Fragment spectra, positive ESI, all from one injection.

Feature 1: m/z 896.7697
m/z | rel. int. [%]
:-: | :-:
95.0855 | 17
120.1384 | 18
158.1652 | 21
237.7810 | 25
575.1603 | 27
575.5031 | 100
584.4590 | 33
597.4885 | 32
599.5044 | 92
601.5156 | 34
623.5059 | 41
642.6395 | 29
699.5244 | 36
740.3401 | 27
Composition C57H102NO6+; not identified further. Confidence 1.00. Retention 1036 s.
Peak assignments: m/z 95.0855 C7H11+ | m/z 575.5031 C37H67O4+ | m/z 597.4885 C39H65O4+ | m/z 599.5044 C39H67O4+ | m/z 642.6395 C40H84NO4+

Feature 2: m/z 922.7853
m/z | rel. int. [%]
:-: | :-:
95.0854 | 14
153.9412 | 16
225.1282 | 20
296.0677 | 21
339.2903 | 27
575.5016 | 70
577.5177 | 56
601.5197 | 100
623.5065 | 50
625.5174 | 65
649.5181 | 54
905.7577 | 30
Lipid: TG 56:7 (C59H100O6, [M+NH4]+). Retention 1036 s.
Peak assignments: m/z 95.0854 C7H11+ | m/z 575.5016 C37H67O4+ | m/z 577.5177 C37H69O4+ | m/z 601.5197 C39H69O4+ | m/z 625.5174 C41H69O4+ | m/z 649.5181 C43H69O4+ | m/z 905.7577 C59H101O6+ (loss of NH3)

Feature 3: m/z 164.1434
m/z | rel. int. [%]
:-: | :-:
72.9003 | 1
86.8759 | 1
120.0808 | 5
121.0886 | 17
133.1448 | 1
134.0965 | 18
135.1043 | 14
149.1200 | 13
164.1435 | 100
C11H18N+; most likely C11H17N as [M+H]+. No structure assigned. Likely class: Pyridines and derivatives. Confidence 0.96. Retention 1036 s.
Peak assignments: m/z 120.0808 C8H10N+ (loss of C3H8) | m/z 121.0886 C8H11N+• | m/z 134.0965 C9H12N+ (loss of C2H6) | m/z 135.1043 C9H13N+• | m/z 149.1200 C10H15N+• | m/z 164.1435 C11H18N+ (precursor)

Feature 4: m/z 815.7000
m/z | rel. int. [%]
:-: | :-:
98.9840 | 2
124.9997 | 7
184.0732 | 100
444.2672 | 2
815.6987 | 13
[M+H]+ of SM 42:1;O2, C47H95N2O6P (rule-based lipid annotation). Retention 1038 s.
Peak assignments: m/z 124.9997 C2H6O4P+ | m/z 184.0732 C5H15NO4P+ | m/z 815.6987 C47H96N2O6P+ (precursor)

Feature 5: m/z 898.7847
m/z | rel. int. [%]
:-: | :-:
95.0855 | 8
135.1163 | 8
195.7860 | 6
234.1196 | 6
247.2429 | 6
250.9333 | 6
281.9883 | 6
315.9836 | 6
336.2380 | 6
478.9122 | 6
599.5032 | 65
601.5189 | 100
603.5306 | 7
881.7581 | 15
triacylglycerol; TG 54:5; C57H100O6; [M+NH4]+. Retention 1039 s.
Peak assignments: m/z 95.0855 C7H11+ | m/z 135.1163 C10H15+ | m/z 336.2380 C16H34NO6+ | m/z 599.5032 C39H67O4+ | m/z 601.5189 C39H69O4+ | m/z 881.7581 C57H101O6+ (loss of NH3)

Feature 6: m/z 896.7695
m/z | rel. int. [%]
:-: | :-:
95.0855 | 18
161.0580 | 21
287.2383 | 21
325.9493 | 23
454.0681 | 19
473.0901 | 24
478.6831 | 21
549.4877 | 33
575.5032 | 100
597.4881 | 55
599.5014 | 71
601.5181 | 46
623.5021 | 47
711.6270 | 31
Composition C57H102NO6+; not identified further. Likely class: Glycerolipids. Confidence 1.00. Retention 1039 s.
Peak assignments: m/z 95.0855 C7H11+ | m/z 549.4877 C35H65O4+ | m/z 575.5032 C37H67O4+ | m/z 597.4881 C39H65O4+ | m/z 599.5014 C39H67O4+ | m/z 601.5181 C39H69O4+ | m/z 623.5021 C41H67O4+ | m/z 711.6270 C47H83O4+

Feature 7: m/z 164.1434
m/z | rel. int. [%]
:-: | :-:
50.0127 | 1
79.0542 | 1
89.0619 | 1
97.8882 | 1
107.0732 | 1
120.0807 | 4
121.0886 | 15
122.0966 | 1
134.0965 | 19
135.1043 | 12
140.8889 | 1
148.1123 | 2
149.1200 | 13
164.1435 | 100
C11H18N+; most likely C11H17N as [M+H]+. No structure assigned. Likely class: Pyridines and derivatives. Confidence 0.96. Retention 1040 s.
Peak assignments: m/z 79.0542 C6H7+ (loss of C5H11N) | m/z 120.0807 C8H10N+ (loss of C3H8) | m/z 121.0886 C8H11N+• | m/z 122.0966 C8H12N+ (loss of C3H6) | m/z 134.0965 C9H12N+ (loss of C2H6) | m/z 135.1043 C9H13N+• | m/z 148.1123 C10H14N+ (loss of CH4) | m/z 149.1200 C10H15N+• | m/z 164.1435 C11H18N+ (precursor)

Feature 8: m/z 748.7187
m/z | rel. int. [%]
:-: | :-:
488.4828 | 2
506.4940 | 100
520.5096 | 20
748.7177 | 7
Composition C48H94NO4+; not identified further. Likely class: Fatty Acyls. Confidence 0.96. Retention 1041 s.
Peak assignments: m/z 506.4940 C33H64NO2+ | m/z 520.5096 C34H66NO2+ | m/z 748.7177 C48H94NO4+ (precursor)

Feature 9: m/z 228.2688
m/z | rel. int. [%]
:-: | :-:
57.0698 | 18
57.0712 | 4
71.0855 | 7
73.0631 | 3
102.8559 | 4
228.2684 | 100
Composition C15H34N+; not identified further. Likely class: Organonitrogen compounds. Confidence 1.00. Retention 1041 s.
Peak assignments: m/z 57.0698 C4H9+ | m/z 71.0855 C5H11+ | m/z 228.2684 C15H34N+ (precursor)

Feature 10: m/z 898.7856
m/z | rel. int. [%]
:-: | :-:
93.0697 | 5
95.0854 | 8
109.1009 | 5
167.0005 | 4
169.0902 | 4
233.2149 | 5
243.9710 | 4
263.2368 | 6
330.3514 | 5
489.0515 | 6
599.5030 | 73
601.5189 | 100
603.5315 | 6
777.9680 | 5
triacylglycerol; TG 54:5; C57H100O6; [M+NH4]+. Retention 1042 s.
Peak assignments: m/z 93.0697 C7H9+ | m/z 95.0854 C7H11+ | m/z 109.1009 C8H13+ | m/z 263.2368 C18H31O+ | m/z 599.5030 C39H67O4+ | m/z 601.5189 C39H69O4+

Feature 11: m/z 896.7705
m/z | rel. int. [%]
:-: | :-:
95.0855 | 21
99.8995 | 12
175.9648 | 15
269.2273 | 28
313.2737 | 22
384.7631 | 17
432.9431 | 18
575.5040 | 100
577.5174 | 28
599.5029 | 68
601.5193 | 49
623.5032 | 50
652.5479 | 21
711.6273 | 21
triacylglycerol; TG 54:6; C57H98O6; [M+NH4]+. Retention 1042 s.
Peak assignments: m/z 95.0855 C7H11+ | m/z 313.2737 C19H37O3+ | m/z 575.5040 C37H67O4+ | m/z 577.5174 C37H69O4+ | m/z 599.5029 C39H67O4+ | m/z 601.5193 C39H69O4+ | m/z 623.5032 C41H67O4+ | m/z 711.6273 C47H83O4+

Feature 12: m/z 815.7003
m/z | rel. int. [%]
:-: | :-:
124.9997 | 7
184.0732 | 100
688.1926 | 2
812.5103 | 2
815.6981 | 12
Lipid: SM 42:1;O2 (C47H95N2O6P, [M+H]+). Retention 1045 s.
Peak assignments: m/z 124.9997 C2H6O4P+ | m/z 184.0732 C5H15NO4P+ | m/z 815.6981 C47H96N2O6P+ (precursor)

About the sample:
Acquired on: Orbitrap Fusion Lumos
This injection: method: C18 reverse phase, positive ESI, Orbitrap Fusion Lumos; run type: blank
Dataset: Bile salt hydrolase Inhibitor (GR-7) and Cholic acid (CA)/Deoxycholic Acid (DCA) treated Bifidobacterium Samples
Tags: Bifidobacterium, Bile Acids, GR-7
